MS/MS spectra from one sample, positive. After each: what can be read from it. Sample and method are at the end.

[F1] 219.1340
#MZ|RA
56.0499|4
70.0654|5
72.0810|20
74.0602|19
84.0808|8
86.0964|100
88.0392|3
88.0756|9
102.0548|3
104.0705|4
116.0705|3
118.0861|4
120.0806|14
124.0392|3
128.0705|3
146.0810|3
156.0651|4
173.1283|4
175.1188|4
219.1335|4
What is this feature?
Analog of gamma-Glutamyl-2-aminobutyric acid (CCC(NC(=O)CCC(N)C(=O)O)C(=O)O); mass difference -13.9793, +H2 -O. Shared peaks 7, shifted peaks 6. Ion C9H19N2O4+, neutral C9H18N2O4. The formula is firmer than the structure. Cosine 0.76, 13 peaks. Elutes at 0.4 min.
Peaks: 219.1335: precursor; 173.1283: C8H17N2O2+ (CH2O2 lost); 118.0861: C5H12NO2+ (C4H7NO2 lost); 116.0705: C5H10NO2+ (C4H9NO2 lost); 102.0548: C4H8NO2+ (C5H11NO2 lost); 88.0756: C4H10NO+ (C5H9NO3 lost); 86.0964: C5H12N+ (C4H7NO4 lost); 84.0808: C5H10N+ (C4H9NO4 lost); 74.0602: C3H8NO+ (C6H11NO3 lost); 72.0810: C4H10N+ (C5H9NO4 lost); 70.0654: C4H8N+ (C5H11NO4 lost); 56.0499: C3H6N+ (C6H13NO4 lost)

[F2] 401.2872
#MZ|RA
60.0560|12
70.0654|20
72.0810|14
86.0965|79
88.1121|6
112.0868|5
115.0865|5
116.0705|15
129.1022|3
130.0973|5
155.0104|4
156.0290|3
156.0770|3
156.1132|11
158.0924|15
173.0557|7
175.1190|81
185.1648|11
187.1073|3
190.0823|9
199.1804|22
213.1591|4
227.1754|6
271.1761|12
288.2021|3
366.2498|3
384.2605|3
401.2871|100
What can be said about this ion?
isoleucylleucylarginine, CCC(C)C(N)C(=O)NC(CC(C)C)C(=O)NC(CCCN=C(N)N)C(=O)O or a close isomer (C18H36N6O4, [M+H]+). Confidence 0.96. Elutes at 0.5 min.
Structure candidates for C18H36N6O4 [M+H]+, most likely first: leucylleucylarginine, CC(C)CC(N)C(=O)NC(CC(C)C)C(=O)NC(CCCN=C(N)N)C(=O)O 0.30; isoleucylleucylarginine, CCC(C)C(N)C(=O)NC(CC(C)C)C(=O)NC(CCCN=C(N)N)C(=O)O 0.04; leucylisoleucylarginine, CCC(C)C(NC(=O)C(N)CC(C)C)C(=O)NC(CCCN=C(N)N)C(=O)O 0.03; none of these 0.63
Peaks: 401.2871: precursor; 288.2021: C12H26N5O3+ (C6H11NO lost); 271.1761: C12H23N4O3+ (C6H14N2O lost); 227.1754: C12H23N2O2+ (C6H14N4O2 lost); 213.1591: C11H21N2O2+ (C7H16N4O2 lost); 199.1804: C11H23N2O+; 190.0823: C6H12N3O4+; 185.1648: C10H21N2O+; 175.1190: C6H15N4O2+; 173.0557: C6H9N2O4+; 158.0924: C6H12N3O2+; 156.1132: C7H14N3O+; 130.0973: C5H12N3O+; 116.0705: C5H10NO2+; 115.0865: C5H11N2O+; 112.0868: C5H10N3+; 88.1121: C5H14N+; 86.0965: C5H12N+; 72.0810: C4H10N+; 70.0654: C4H8N+

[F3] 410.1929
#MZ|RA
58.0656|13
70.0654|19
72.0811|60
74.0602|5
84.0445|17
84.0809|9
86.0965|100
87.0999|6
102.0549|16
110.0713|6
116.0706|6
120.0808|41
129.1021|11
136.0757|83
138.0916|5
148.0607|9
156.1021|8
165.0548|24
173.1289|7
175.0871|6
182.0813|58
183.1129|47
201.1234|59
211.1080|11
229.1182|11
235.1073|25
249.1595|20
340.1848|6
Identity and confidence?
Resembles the [M+H]+ spectrum of Glu-Val-Phe (CC(C)C(NC(=O)C(N)CCC(=O)O)C(=O)NC(Cc1ccccc1)C(=O)O, m/z 394.1973); the precursor differs by +O. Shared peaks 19, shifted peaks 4. Formula C19H27N3O7, [M+H]+. Probably an extra oxygen (hydroxylated or oxidized form); the site is not known. The link is tentative. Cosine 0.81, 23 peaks. Elutes at 1.0 min.
Peaks: 229.1182: C10H17N2O4+ (C9H11NO3 lost); 211.1080: C10H15N2O3+ (C9H13NO4 lost); 201.1234: C9H17N2O3+; 183.1129: C9H15N2O2+; 182.0813: C9H12NO3+; 165.0548: C9H9O3+; 156.1021: C8H14NO2+; 138.0916: C8H12NO+; 136.0757: C8H10NO+; 129.1021: C6H13N2O+; 120.0808: C8H10N+; 116.0706: C5H10NO2+; 110.0713: C5H8N3+; 102.0549: C4H8NO2+; 86.0965: C5H12N+; 84.0809: C5H10N+; 84.0445: C4H6NO+; 74.0602: C3H8NO+; 72.0811: C4H10N+; 70.0654: C4H8N+

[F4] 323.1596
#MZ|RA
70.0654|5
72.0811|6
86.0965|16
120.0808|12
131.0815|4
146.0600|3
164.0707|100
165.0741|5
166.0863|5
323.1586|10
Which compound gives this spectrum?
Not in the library, but it fragments like H-Tyr-Leu-OH (CC(C)CC(NC(=O)C(N)Cc1ccc(O)cc1)C(=O)O) offset by +27.9949 = +CO. (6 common, 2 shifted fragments) Likely C16H22N2O5, observed as [M+H]+. The link is tentative. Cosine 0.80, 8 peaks. Elutes at 1.2 min.
Peaks: 323.1586: precursor; 166.0863: C9H12NO2+ (C7H11NO3 lost); 164.0707: C9H10NO2+ (C7H13NO3 lost); 120.0808: C8H10N+; 86.0965: C5H12N+; 72.0811: C4H10N+; 70.0654: C4H8N+

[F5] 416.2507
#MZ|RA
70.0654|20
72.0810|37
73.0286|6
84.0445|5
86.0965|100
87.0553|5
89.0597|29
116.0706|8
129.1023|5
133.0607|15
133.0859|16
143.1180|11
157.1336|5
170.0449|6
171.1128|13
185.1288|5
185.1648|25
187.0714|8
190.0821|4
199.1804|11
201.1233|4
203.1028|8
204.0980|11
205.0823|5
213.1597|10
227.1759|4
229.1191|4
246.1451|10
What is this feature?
Likely formula C18H33N5O6 ([M+H]+, ion C18H34N5O6+). Confidence 0.94. Elutes at 0.9 min.
Peaks: 246.1451: C10H20N3O4+ (C8H14N2O2 lost); 227.1759: C12H23N2O2+ (C6H11N3O4 lost); 213.1597: C11H21N2O2+; 205.0823: C7H13N2O5+; 204.0980: C7H14N3O4+; 203.1028: C8H15N2O4+; 201.1233: C9H17N2O3+; 199.1804: C11H23N2O+; 190.0821: C6H12N3O4+; 187.0714: C7H11N2O4+; 185.1648: C10H21N2O+; 185.1288: C9H17N2O2+; 171.1128: C8H15N2O2+; 170.0449: C7H8NO4+; 157.1336: C8H17N2O+; 143.1180: C7H15N2O+; 133.0859: C6H13O3+; 133.0607: C4H9N2O3+; 129.1023: C6H13N2O+; 116.0706: C5H10NO2+; 89.0597: C4H9O2+; 87.0553: C3H7N2O+; 86.0965: C5H12N+; 84.0445: C4H6NO+; 73.0286: C3H5O2+; 72.0810: C4H10N+; 70.0654: C4H8N+

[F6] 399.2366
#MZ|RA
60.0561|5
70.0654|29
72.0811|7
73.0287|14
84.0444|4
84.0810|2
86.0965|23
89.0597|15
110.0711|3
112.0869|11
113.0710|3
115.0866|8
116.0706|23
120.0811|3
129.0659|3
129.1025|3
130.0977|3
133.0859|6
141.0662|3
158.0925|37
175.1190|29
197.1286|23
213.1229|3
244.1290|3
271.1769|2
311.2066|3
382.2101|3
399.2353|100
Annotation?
Pyroglutamylisoleucylarginine, CCC(C)C(NC(=O)C1CCC(=O)N1)C(=O)NC(CCCN=C(N)N)C(=O)O or a close isomer (C17H30N6O5, [M+H]+). Confidence 0.94. Elutes at 0.9 min.
Structure candidates, most likely first: CC(C)CC(NC(=O)C1CCC(=O)N1)C(=O)NC(CCCN=C(N)N)C(=O)O as [M+H]+ 0.10; glutamylleucylarginine, CC(C)CC(NC(=O)C(N)CCC(=O)O)C(=O)NC(CCCN=C(N)N)C(=O)O as [M+H-H2O]+ 0.04; Pyroglutamylisoleucylarginine, CCC(C)C(NC(=O)C1CCC(=O)N1)C(=O)NC(CCCN=C(N)N)C(=O)O as [M+H]+ 0.04; none of these 0.82
Peaks: 399.2353: precursor; 311.2066: C15H27N4O3+ (C2H4N2O2 lost); 271.1769: C12H23N4O3+ (C5H8N2O2 lost); 244.1290: C10H18N3O4+ (C7H13N3O lost); 213.1229: C10H17N2O3+ (C7H14N4O2 lost); 197.1286: C10H17N2O2+; 175.1190: C6H15N4O2+; 158.0925: C6H12N3O2+; 141.0662: C6H9N2O2+; 130.0977: C5H12N3O+; 129.1025: C6H13N2O+; 129.0659: C5H9N2O2+; 120.0811: C8H10N+; 116.0706: C5H10NO2+; 115.0866: C5H11N2O+; 113.0710: C5H9N2O+; 112.0869: C5H10N3+; 110.0711: C5H8N3+; 86.0965: C5H12N+; 84.0810: C5H10N+; 84.0444: C4H6NO+; 73.0287: C3H5O2+; 72.0811: C4H10N+; 70.0654: C4H8N+

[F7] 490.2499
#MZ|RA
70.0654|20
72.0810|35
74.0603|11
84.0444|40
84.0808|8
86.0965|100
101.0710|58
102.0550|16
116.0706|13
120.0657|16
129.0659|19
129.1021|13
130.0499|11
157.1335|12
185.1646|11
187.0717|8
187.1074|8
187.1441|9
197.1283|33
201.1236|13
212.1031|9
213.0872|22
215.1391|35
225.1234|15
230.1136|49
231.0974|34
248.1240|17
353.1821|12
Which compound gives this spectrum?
Likely formula C20H35N5O9 ([M+H]+, ion C20H36N5O9+). Confidence 0.93. Elutes at 0.6 min.
Peaks: 353.1821: C16H25N4O5+ (C4H11NO4 lost); 248.1240: C9H18N3O5+; 231.0974: C9H15N2O5+; 230.1136: C9H16N3O4+; 225.1234: C11H17N2O3+; 215.1391: C10H19N2O3+; 213.0872: C9H13N2O4+; 212.1031: C9H14N3O3+; 201.1236: C9H17N2O3+; 197.1283: C10H17N2O2+; 187.1441: C9H19N2O2+; 187.1074: C8H15N2O3+; 187.0717: C7H11N2O4+; 185.1646: C10H21N2O+; 157.1335: C8H17N2O+; 130.0499: C5H8NO3+; 129.1021: C6H13N2O+; 129.0659: C5H9N2O2+; 120.0657: C4H10NO3+; 116.0706: C5H10NO2+; 102.0550: C4H8NO2+; 101.0710: C4H9N2O+; 86.0965: C5H12N+; 84.0808: C5H10N+; 84.0444: C4H6NO+; 74.0603: C3H8NO+; 72.0810: C4H10N+; 70.0654: C4H8N+

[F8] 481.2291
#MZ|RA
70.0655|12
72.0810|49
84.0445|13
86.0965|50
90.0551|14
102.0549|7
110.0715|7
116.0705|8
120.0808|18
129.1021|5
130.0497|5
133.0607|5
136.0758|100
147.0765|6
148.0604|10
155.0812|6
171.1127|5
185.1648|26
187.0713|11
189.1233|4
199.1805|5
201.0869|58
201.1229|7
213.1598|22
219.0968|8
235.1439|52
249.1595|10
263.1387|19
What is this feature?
Likely formula C22H32N4O8 ([M+H]+, ion C22H33N4O8+). Confidence 0.97. Elutes at 0.7 min.
Structure candidates for C22H32N4O8 [M+H]+, most likely first: CC(NC(=O)C(CCC(=O)O)NC(=O)C(NC(=O)C(N)Cc1ccc(O)cc1)C(C)C)C(=O)O (in silico) 0.11; CC(NC(=O)C(NC(=O)C(N)Cc1ccc(O)cc1)C(C)C)C(=O)NC(CCC(=O)O)C(=O)O 0.05; none of these 0.84
Peaks: 263.1387: C14H19N2O3+; 249.1595: C14H21N2O2+; 235.1439: C13H19N2O2+; 219.0968: C8H15N2O5+; 213.1598: C11H21N2O2+; 201.1229: C9H17N2O3+; 201.0869: C8H13N2O4+; 199.1805: C11H23N2O+; 189.1233: C8H17N2O3+; 187.0713: C7H11N2O4+; 185.1648: C10H21N2O+; 171.1127: C8H15N2O2+; 155.0812: C7H11N2O2+; 148.0604: C5H10NO4+; 147.0765: C5H11N2O3+; 136.0758: C8H10NO+; 133.0607: C4H9N2O3+; 130.0497: C5H8NO3+; 129.1021: C6H13N2O+; 120.0808: C8H10N+; 116.0705: C5H10NO2+; 110.0715: C5H8N3+; 102.0549: C4H8NO2+; 90.0551: C3H8NO2+; 86.0965: C5H12N+; 84.0445: C4H6NO+; 72.0810: C4H10N+; 70.0655: C4H8N+

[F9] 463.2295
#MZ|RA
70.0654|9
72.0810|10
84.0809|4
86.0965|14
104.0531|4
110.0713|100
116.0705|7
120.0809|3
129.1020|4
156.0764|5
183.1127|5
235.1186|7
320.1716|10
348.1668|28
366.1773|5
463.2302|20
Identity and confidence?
Formula only (level 4): C21H30N6O6, [M+H]+. Elutes at 1.2 min.
Peaks: 463.2302: precursor; 366.1773: C16H24N5O5+ (C5H7NO lost); 348.1668: C16H22N5O4+ (C5H9NO2 lost); 320.1716: C15H22N5O3+ (C6H9NO3 lost); 235.1186: C11H15N4O2+; 183.1127: C9H15N2O2+; 156.0764: C6H10N3O2+; 116.0705: C5H10NO2+; 110.0713: C5H8N3+; 86.0965: C5H12N+; 72.0810: C4H10N+; 70.0654: C4H8N+

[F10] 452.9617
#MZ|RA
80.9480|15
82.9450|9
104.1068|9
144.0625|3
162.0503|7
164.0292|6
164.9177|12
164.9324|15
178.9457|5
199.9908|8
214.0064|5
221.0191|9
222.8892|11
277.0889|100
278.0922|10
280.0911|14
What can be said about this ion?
Unassigned. Elutes at 0.3 min.

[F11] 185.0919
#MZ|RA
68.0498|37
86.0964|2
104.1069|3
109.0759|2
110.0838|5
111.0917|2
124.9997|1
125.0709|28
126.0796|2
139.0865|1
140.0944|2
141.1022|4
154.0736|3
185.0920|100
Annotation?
Ion formula C8H13N2O3+; adduct and structure open. Confidence 0.99. Elutes at 0.3 min.
Structure candidates for C8H12N2O3 [M+H]+, most likely first: COC(C(=O)[O-])c1cn(C)c[n+]1C 0.27; none of these 0.73
Peaks: 185.0920: precursor; 141.1022: C7H13N2O+ (CO2 lost); 125.0709: C6H9N2O+ (C2H4O2 lost); 111.0917: C6H11N2+ (C2H2O3 lost); 109.0759: C6H9N2+ (C2H4O3 lost); 86.0964: C5H12N+ (C3HNO3 lost); 68.0498: C4H6N+ (C4H7NO3 lost)

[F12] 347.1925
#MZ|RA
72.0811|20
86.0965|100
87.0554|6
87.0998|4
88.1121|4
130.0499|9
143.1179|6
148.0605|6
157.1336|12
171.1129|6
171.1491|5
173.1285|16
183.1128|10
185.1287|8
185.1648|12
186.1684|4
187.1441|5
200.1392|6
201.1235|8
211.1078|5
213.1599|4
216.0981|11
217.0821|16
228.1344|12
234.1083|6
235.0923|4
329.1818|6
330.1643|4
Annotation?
Likely formula C14H26N4O6 ([M+H]+, ion C14H27N4O6+). Confidence 0.94. Elutes at 0.5 min.
Peaks: 329.1818: C14H25N4O5+ (H2O lost); 234.1083: C8H16N3O5+ (C6H11NO lost); 228.1344: C10H18N3O3+ (C4H9NO3 lost); 217.0821: C8H13N2O5+ (C6H14N2O lost); 216.0981: C8H14N3O4+ (C6H13NO2 lost); 211.1078: C10H15N2O3+ (C4H12N2O3 lost); 201.1235: C9H17N2O3+ (C5H10N2O3 lost); 200.1392: C9H18N3O2+ (C5H9NO4 lost); 187.1441: C9H19N2O2+ (C5H8N2O4 lost); 185.1648: C10H21N2O+ (C4H6N2O5 lost); 185.1287: C9H17N2O2+ (C5H10N2O4 lost); 183.1128: C9H15N2O2+ (C5H12N2O4 lost); 173.1285: C8H17N2O2+ (C6H10N2O4 lost); 171.1491: C9H19N2O+ (C5H8N2O5 lost); 171.1129: C8H15N2O2+ (C6H12N2O4 lost); 157.1336: C8H17N2O+ (C6H10N2O5 lost); 148.0605: C5H10NO4+ (C9H17N3O2 lost); 143.1179: C7H15N2O+; 130.0499: C5H8NO3+; 87.0554: C3H7N2O+; 86.0965: C5H12N+; 72.0811: C4H10N+

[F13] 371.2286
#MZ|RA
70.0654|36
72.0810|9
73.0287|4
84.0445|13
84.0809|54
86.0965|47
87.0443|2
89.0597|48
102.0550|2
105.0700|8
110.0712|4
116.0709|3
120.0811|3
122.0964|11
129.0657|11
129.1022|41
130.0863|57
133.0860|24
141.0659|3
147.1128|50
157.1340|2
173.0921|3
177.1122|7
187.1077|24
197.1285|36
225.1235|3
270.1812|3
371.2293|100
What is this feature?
Ion formula C17H31N4O5+; adduct and structure open. Confidence 1.00. Elutes at 0.6 min.
Structure candidates, most likely first: Pyroglutamylisoleucyllysine, CCC(C)C(NC(=O)C1CCC(=O)N1)C(=O)NC(CCCCN)C(=O)O as [M+H]+ 0.21; PyroGlu-Leu-Lys, CC(C)CC(NC(=O)C1CCC(=O)N1)C(=O)NC(CCCCN)C(=O)O as [M+H]+ 0.07; glutamylisoleucyllysine, CCC(C)C(NC(=O)C(N)CCC(=O)O)C(=O)NC(CCCCN)C(=O)O as [M+H-H2O]+ 0.04; glutamylleucyllysine, CC(C)CC(NC(=O)C(N)CCC(=O)O)C(=O)NC(CCCCN)C(=O)O as [M+H-H2O]+ 0.04; none of these 0.64
Peaks: 371.2293: precursor; 270.1812: C13H24N3O3+ (C4H7NO2 lost); 225.1235: C11H17N2O3+ (C6H14N2O2 lost); 197.1285: C10H17N2O2+ (C7H14N2O3 lost); 187.1077: C8H15N2O3+ (C9H16N2O2 lost); 173.0921: C7H13N2O3+ (C10H18N2O2 lost); 147.1128: C6H15N2O2+; 141.0659: C6H9N2O2+; 130.0863: C6H12NO2+; 129.1022: C6H13N2O+; 129.0657: C5H9N2O2+; 122.0964: C8H12N+; 120.0811: C8H10N+; 116.0709: C5H10NO2+; 110.0712: C5H8N3+; 105.0700: C8H9+; 87.0443: C4H7O2+; 86.0965: C5H12N+; 84.0809: C5H10N+; 84.0445: C4H6NO+; 73.0287: C3H5O2+; 72.0810: C4H10N+; 70.0654: C4H8N+

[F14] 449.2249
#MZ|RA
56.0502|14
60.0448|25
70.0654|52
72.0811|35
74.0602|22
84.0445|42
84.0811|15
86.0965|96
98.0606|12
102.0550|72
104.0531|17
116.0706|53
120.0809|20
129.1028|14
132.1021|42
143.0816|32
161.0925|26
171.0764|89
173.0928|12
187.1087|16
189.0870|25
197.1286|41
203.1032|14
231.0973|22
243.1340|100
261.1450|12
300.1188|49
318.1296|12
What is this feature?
Likely formula C18H32N4O9 ([M+H]+, ion C18H33N4O9+). Confidence 0.96. Elutes at 1.2 min.
Structure candidates for C18H32N4O9 [M+H]+, most likely first: CC(C)CC(NC(=O)C(CCC(=O)O)NC(=O)C(NC(=O)C(N)CO)C(C)O)C(=O)O (in silico) 0.12; CCC(C)C(NC(=O)C(CCC(=O)O)NC(=O)C(NC(=O)C(N)CO)C(C)O)C(=O)O (in silico) 0.03; none of these 0.85
Peaks: 318.1296: C12H20N3O7+ (C6H13NO2 lost); 300.1188: C12H18N3O6+ (C6H15NO3 lost); 261.1450: C11H21N2O5+ (C7H12N2O4 lost); 243.1340: C11H19N2O4+; 231.0973: C9H15N2O5+; 203.1032: C8H15N2O4+; 197.1286: C10H17N2O2+; 189.0870: C7H13N2O4+; 173.0928: C7H13N2O3+; 171.0764: C7H11N2O3+; 161.0925: C6H13N2O3+; 143.0816: C6H11N2O2+; 132.1021: C6H14NO2+; 129.1028: C6H13N2O+; 120.0809: C8H10N+; 116.0706: C5H10NO2+; 102.0550: C4H8NO2+; 98.0606: C5H8NO+; 86.0965: C5H12N+; 84.0811: C5H10N+; 84.0445: C4H6NO+; 74.0602: C3H8NO+; 72.0811: C4H10N+; 70.0654: C4H8N+; 60.0448: C2H6NO+; 56.0502: C3H6N+

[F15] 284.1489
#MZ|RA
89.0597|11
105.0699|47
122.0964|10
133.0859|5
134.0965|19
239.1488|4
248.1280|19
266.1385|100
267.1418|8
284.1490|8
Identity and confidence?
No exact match. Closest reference: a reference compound, OCC(O)C(O)C(O)C(CO)NCCc1ccccc1 ([M+H]+ 286.1649), shifted by -2.0157 (-H2). 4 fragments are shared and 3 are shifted. That gives C14H21NO5 ([M+H]+). Probably two fewer hydrogens (one more ring or double bond); the site is not known. The link is tentative. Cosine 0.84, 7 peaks. Elutes at 0.8 min.
Peaks: 284.1490: precursor; 266.1385: C14H20NO4+ (H2O lost); 248.1280: C14H18NO3+ (2 H2O lost); 134.0965: C9H12N+ (C5H10O5 lost); 122.0964: C8H12N+ (C6H10O5 lost); 105.0699: C8H9+ (C6H13NO5 lost)

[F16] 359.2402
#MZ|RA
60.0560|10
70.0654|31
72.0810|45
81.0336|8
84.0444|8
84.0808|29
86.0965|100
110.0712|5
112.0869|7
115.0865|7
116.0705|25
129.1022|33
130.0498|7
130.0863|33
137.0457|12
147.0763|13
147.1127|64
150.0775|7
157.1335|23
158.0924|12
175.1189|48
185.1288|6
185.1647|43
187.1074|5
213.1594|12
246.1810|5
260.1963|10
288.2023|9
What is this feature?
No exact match. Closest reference: leucylisoleucylarginine, CCC(C)C(NC(=O)C(N)CC(C)C)C(=O)NC(CCCN=C(N)N)C(=O)O ([M+H]+ 401.2871), shifted by -42.0470 (-C3H6). 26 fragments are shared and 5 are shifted. Likely C15H30N6O4, observed as [M+H]+. Treat the relationship as a lead only. Elutes at 0.4 min.
Peaks: 288.2023: C12H26N5O3+ (C3H5NO lost); 187.1074: C8H15N2O3+ (C7H16N4O lost); 185.1288: C9H17N2O2+ (C6H14N4O2 lost); 175.1189: C6H15N4O2+ (C9H16N2O2 lost); 158.0924: C6H12N3O2+; 157.1335: C8H17N2O+; 147.1127: C6H15N2O2+; 137.0457: C5H5N4O+; 130.0863: C6H12NO2+; 130.0498: C5H8NO3+; 129.1022: C6H13N2O+; 116.0705: C5H10NO2+; 115.0865: C5H11N2O+; 112.0869: C5H10N3+; 110.0712: C5H8N3+; 86.0965: C5H12N+; 84.0808: C5H10N+; 84.0444: C4H6NO+; 81.0336: C5H5O+; 72.0810: C4H10N+; 70.0654: C4H8N+

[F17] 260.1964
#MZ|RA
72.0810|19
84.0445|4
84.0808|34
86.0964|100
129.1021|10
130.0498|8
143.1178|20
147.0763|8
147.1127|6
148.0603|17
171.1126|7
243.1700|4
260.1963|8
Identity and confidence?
Likely formula C12H25N3O3 ([M+H]+, ion C12H26N3O3+). Likely class: Carboxylic acids and derivatives. Confidence 0.99. Elutes at 0.4 min.
Structure candidates for C12H25N3O3 [M+H]+, most likely first: isoleucyl-lysine, CCC(C)C(N)C(=O)NC(CCCCN)C(=O)O 0.17; leucyllysine, CC(C)CC(N)C(=O)NC(CCCCN)C(=O)O 0.10; H-Lys-Leu-OH, CC(C)CC(NC(=O)C(N)CCCCN)C(=O)O 0.04; Lysyl-Isoleucine, CCC(C)C(NC(=O)C(N)CCCCN)C(=O)O 0.04; none of these 0.65
Peaks: 260.1963: precursor; 171.1126: C8H15N2O2+ (C4H11NO lost); 147.1127: C6H15N2O2+ (C6H11NO lost); 147.0763: C5H11N2O3+ (C7H15N lost); 143.1178: C7H15N2O+ (C5H11NO2 lost); 130.0498: C5H8NO3+ (C7H18N2 lost); 129.1021: C6H13N2O+ (C6H13NO2 lost); 86.0964: C5H12N+ (C7H14N2O3 lost); 84.0808: C5H10N+ (C7H16N2O3 lost); 84.0445: C4H6NO+ (C8H20N2O2 lost); 72.0810: C4H10N+ (C8H16N2O3 lost)

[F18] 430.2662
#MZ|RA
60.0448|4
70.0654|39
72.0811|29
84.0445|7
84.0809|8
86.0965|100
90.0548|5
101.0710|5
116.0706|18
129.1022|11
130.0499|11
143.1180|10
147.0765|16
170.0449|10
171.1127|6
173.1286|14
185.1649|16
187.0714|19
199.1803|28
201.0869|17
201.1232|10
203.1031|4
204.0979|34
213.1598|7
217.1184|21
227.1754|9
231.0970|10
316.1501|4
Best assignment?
Likely formula C19H35N5O6 ([M+H]+, ion C19H36N5O6+). Confidence 0.92. Elutes at 1.2 min.
Peaks: 316.1501: C13H22N3O6+ (C6H14N2 lost); 231.0970: C9H15N2O5+ (C10H21N3O lost); 227.1754: C12H23N2O2+; 217.1184: C9H17N2O4+; 213.1598: C11H21N2O2+; 204.0979: C7H14N3O4+; 203.1031: C8H15N2O4+; 201.1232: C9H17N2O3+; 201.0869: C8H13N2O4+; 199.1803: C11H23N2O+; 187.0714: C7H11N2O4+; 185.1649: C10H21N2O+; 173.1286: C8H17N2O2+; 171.1127: C8H15N2O2+; 170.0449: C7H8NO4+; 147.0765: C5H11N2O3+; 143.1180: C7H15N2O+; 130.0499: C5H8NO3+; 129.1022: C6H13N2O+; 116.0706: C5H10NO2+; 101.0710: C4H9N2O+; 90.0548: C3H8NO2+; 86.0965: C5H12N+; 84.0809: C5H10N+; 84.0445: C4H6NO+; 72.0811: C4H10N+; 70.0654: C4H8N+; 60.0448: C2H6NO+

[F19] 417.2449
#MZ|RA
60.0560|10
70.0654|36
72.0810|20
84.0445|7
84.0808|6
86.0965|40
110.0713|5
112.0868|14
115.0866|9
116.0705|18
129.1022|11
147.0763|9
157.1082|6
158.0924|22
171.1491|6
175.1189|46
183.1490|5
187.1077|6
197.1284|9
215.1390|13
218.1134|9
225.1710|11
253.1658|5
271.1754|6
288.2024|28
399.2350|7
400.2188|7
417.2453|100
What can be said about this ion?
Ion formula C17H33N6O6+; adduct and structure open. Confidence 1.00. Elutes at 0.4 min.
Peaks: 417.2453: precursor; 400.2188: C17H30N5O6+ (NH3 lost); 399.2350: C17H31N6O5+ (H2O lost); 288.2024: C12H26N5O3+ (C5H7NO3 lost); 271.1754: C12H23N4O3+ (C5H10N2O3 lost); 253.1658: C12H21N4O2+ (C5H12N2O4 lost); 225.1710: C11H21N4O+ (C6H12N2O5 lost); 218.1134: C8H16N3O4+ (C9H17N3O2 lost); 215.1390: C10H19N2O3+; 197.1284: C10H17N2O2+; 187.1077: C8H15N2O3+; 183.1490: C10H19N2O+; 175.1189: C6H15N4O2+; 171.1491: C9H19N2O+; 158.0924: C6H12N3O2+; 157.1082: C6H13N4O+; 147.0763: C5H11N2O3+; 129.1022: C6H13N2O+; 116.0705: C5H10NO2+; 115.0866: C5H11N2O+; 112.0868: C5H10N3+; 110.0713: C5H8N3+; 86.0965: C5H12N+; 84.0808: C5H10N+; 84.0445: C4H6NO+; 72.0810: C4H10N+; 70.0654: C4H8N+

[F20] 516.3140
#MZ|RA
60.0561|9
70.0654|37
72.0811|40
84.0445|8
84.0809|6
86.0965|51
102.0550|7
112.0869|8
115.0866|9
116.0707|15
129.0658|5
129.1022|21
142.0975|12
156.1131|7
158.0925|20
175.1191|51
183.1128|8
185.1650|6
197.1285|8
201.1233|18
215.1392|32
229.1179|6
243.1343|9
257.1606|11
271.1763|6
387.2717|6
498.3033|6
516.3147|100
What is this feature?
Likely formula C22H41N7O7 ([M+H]+, ion C22H42N7O7+). Confidence 0.96. Elutes at 0.5 min.
Structure candidates for C22H41N7O7 [M+H]+, most likely first: CCC(C)C(NC(=O)C(N)CCC(=O)O)C(=O)NC(C(=O)NC(CCCNC(=N)N)C(=O)O)C(C)C (in silico) 0.09; CC(C)CC(NC(=O)C(N)CCC(=O)O)C(=O)NC(C(=O)NC(CCCNC(=N)N)C(=O)O)C(C)C (in silico) 0.03; none of these 0.88
Peaks: 516.3147: precursor; 498.3033: C22H40N7O6+ (H2O lost); 387.2717: C17H35N6O4+ (C5H7NO3 lost); 271.1763: C12H23N4O3+; 257.1606: C11H21N4O3+; 229.1179: C10H17N2O4+; 215.1392: C10H19N2O3+; 201.1233: C9H17N2O3+; 197.1285: C10H17N2O2+; 185.1650: C10H21N2O+; 183.1128: C9H15N2O2+; 175.1191: C6H15N4O2+; 158.0925: C6H12N3O2+; 156.1131: C7H14N3O+; 142.0975: C6H12N3O+; 129.1022: C6H13N2O+; 129.0658: C5H9N2O2+; 116.0707: C5H10NO2+; 115.0866: C5H11N2O+; 112.0869: C5H10N3+; 102.0550: C4H8NO2+; 86.0965: C5H12N+; 84.0809: C5H10N+; 84.0445: C4H6NO+; 72.0811: C4H10N+; 70.0654: C4H8N+

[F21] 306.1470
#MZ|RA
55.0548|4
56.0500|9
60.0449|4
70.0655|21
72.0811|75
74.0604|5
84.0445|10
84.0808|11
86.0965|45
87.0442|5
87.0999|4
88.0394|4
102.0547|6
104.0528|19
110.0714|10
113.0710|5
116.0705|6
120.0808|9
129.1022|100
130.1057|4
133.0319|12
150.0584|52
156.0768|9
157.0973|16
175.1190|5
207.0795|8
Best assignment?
Likely formula C12H23N3O4S ([M+H]+, ion C12H24N3O4S+). Likely class: Carboxylic acids and derivatives. Confidence 0.98. Elutes at 0.9 min.
Structure candidates for C12H23N3O4S [M+H]+, most likely first: Val-Gly-Met, CSCCC(NC(=O)CNC(=O)C(N)C(C)C)C(=O)O 0.23; Gly-Val-Met, CSCCC(NC(=O)C(NC(=O)CN)C(C)C)C(=O)O 0.10; none of these 0.67
Peaks: 207.0795: C7H15N2O3S+ (C5H9NO lost); 157.0973: C7H13N2O2+ (C5H11NO2S lost); 156.0768: C6H10N3O2+ (C6H14O2S lost); 150.0584: C5H12NO2S+ (C7H12N2O2 lost); 133.0319: C5H9O2S+ (C7H15N3O2 lost); 129.1022: C6H13N2O+ (C6H11NO3S lost); 120.0808: C8H10N+ (C4H14N2O4S lost); 116.0705: C5H10NO2+ (C7H14N2O2S lost); 113.0710: C5H9N2O+ (C7H15NO3S lost); 110.0714: C5H8N3+ (C7H16O4S lost); 104.0528: C4H10NS+; 102.0547: C4H8NO2+; 88.0394: C3H6NO2+; 87.0442: C4H7O2+; 86.0965: C5H12N+; 84.0808: C5H10N+; 84.0445: C4H6NO+; 74.0604: C3H8NO+; 72.0811: C4H10N+; 70.0655: C4H8N+; 60.0449: C2H6NO+; 56.0500: C3H6N+; 55.0548: C4H7+

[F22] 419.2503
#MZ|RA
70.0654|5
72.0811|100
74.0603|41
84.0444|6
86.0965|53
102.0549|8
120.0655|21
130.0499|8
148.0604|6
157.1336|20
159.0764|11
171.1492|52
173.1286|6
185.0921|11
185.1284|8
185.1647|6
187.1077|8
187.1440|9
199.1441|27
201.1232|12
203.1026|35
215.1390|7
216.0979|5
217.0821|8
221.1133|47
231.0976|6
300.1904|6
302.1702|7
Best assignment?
Likely formula C18H34N4O7 ([M+H]+, ion C18H35N4O7+). Confidence 1.00. Elutes at 0.5 min.
Peaks: 302.1702: C13H24N3O5+ (C5H11NO2 lost); 231.0976: C9H15N2O5+ (C9H20N2O2 lost); 221.1133: C8H17N2O5+ (C10H18N2O2 lost); 217.0821: C8H13N2O5+; 216.0979: C8H14N3O4+; 215.1390: C10H19N2O3+; 203.1026: C8H15N2O4+; 201.1232: C9H17N2O3+; 199.1441: C10H19N2O2+; 187.1440: C9H19N2O2+; 187.1077: C8H15N2O3+; 185.1647: C10H21N2O+; 185.1284: C9H17N2O2+; 185.0921: C8H13N2O3+; 173.1286: C8H17N2O2+; 171.1492: C9H19N2O+; 159.0764: C6H11N2O3+; 157.1336: C8H17N2O+; 148.0604: C5H10NO4+; 130.0499: C5H8NO3+; 120.0655: C4H10NO3+; 102.0549: C4H8NO2+; 86.0965: C5H12N+; 84.0444: C4H6NO+; 74.0603: C3H8NO+; 72.0811: C4H10N+; 70.0654: C4H8N+

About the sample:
Source given for the study: environmental samples
Acquired on: Q Exactive
Study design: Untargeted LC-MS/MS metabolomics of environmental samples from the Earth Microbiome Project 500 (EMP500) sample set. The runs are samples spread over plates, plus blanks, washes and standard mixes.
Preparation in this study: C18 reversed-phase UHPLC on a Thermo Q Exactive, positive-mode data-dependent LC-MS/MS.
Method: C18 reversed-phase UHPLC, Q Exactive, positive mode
Title: EMP 500 Metabolomics
